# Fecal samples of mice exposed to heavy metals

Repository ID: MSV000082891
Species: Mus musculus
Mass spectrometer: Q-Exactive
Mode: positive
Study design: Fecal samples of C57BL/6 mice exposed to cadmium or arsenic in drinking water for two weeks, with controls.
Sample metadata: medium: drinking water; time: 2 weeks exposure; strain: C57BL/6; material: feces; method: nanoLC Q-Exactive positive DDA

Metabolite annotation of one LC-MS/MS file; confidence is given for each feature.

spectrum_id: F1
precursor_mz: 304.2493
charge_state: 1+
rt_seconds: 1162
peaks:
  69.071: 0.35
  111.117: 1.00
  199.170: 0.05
Composition C16H34NO4+; not identified further.
Peak formulas, by exact mass: 199.170 C12H23O2+ (loss of C4H11NO2); 111.117 C8H15+ (loss of C8H19NO4); 69.071 C5H9+

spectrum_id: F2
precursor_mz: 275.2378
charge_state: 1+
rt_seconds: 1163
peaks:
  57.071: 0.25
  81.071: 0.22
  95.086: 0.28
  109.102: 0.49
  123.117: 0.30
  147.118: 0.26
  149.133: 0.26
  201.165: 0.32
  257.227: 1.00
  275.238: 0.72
Composition C19H31O+; not identified further.
Peak formulas, by exact mass: 275.238 C19H31O+ precursor; 257.227 C19H29+ (loss of H2O); 201.165 C15H21+ (loss of C4H10O); 149.133 C11H17+ (loss of C8H14O); 147.118 C11H15+ (loss of C8H16O); 123.117 C9H15+ (loss of C10H16O); 109.102 C8H13+ (loss of C11H18O); 95.086 C7H11+ (loss of C12H20O); 81.071 C6H9+ (loss of C13H22O); 57.071 C4H9+

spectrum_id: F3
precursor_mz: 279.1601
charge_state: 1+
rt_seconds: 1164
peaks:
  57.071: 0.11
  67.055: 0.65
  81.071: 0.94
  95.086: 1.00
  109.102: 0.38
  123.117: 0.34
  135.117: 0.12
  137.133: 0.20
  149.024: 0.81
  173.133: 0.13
Ion C16H23O4+, likely [M+H]+ of C16H22O4; structure open.
Peak formulas, by exact mass: 173.133 C13H17+ (loss of C3H6O4); 149.024 C8H5O3+ (loss of C8H18O); 137.133 C10H17+ (loss of C6H6O4); 135.117 C10H15+ (loss of C6H8O4); 123.117 C9H15+ (loss of C7H8O4); 109.102 C8H13+ (loss of C8H10O4); 95.086 C7H11+ (loss of C9H12O4); 81.071 C6H9+ (loss of C10H14O4); 67.055 C5H7+; 57.071 C4H9+

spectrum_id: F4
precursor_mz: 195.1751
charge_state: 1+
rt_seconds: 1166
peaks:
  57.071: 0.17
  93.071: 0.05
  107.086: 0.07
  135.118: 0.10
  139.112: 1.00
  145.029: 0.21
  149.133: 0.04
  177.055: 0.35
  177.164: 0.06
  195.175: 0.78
Composition C13H23O+; not identified further.
Peak formulas, by exact mass: 195.175 C13H23O+ precursor; 177.164 C13H21+ (loss of H2O); 149.133 C11H17+ (loss of C2H6O); 139.112 C9H15O+ (loss of C4H8); 135.118 C10H15+ (loss of C3H8O); 107.086 C8H11+ (loss of C5H12O); 93.071 C7H9+ (loss of C6H14O); 57.071 C4H9+ (loss of C9H14O)

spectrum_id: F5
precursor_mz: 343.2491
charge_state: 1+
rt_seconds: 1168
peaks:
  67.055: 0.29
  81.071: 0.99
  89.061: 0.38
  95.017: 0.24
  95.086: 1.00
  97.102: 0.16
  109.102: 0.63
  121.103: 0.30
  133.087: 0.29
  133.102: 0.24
Level 3: related to the [M+H]+ ion of Avocadyne Acetate, C#CCCCCCCCCCCCC(O)CC(O)COC(C)=O, with +O (+15.9949 Da). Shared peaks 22, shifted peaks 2. That gives C19H34O5 ([M+H]+). Treat the relationship as a lead only.
Peak formulas, by exact mass: 133.102 C10H13+; 121.103 C9H13+; 109.102 C8H13+; 97.102 C7H13+; 95.086 C7H11+; 81.071 C6H9+; 67.055 C5H7+

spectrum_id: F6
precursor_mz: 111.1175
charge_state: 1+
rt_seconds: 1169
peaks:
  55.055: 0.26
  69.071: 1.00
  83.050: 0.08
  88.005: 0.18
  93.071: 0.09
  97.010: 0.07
Composition C8H15+; not identified further.
Peak formulas, by exact mass: 69.071 C5H9+ (loss of C3H6); 55.055 C4H7+ (loss of C4H8)

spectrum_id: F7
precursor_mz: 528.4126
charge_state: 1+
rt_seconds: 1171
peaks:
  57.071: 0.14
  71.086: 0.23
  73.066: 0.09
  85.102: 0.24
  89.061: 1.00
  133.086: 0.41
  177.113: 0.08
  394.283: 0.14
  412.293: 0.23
Composition C26H58NO9+; not identified further.
Peak formulas, by exact mass: 412.293 C19H42NO8+ (loss of C7H16O); 177.113 C8H17O4+; 133.086 C6H13O3+; 89.061 C4H9O2+; 85.102 C6H13+; 73.066 C4H9O+; 71.086 C5H11+; 57.071 C4H9+

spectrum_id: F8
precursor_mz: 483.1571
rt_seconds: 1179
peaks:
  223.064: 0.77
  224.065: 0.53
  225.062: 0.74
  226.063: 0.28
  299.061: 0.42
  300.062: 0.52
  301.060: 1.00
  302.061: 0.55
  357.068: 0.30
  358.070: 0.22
Not annotated.
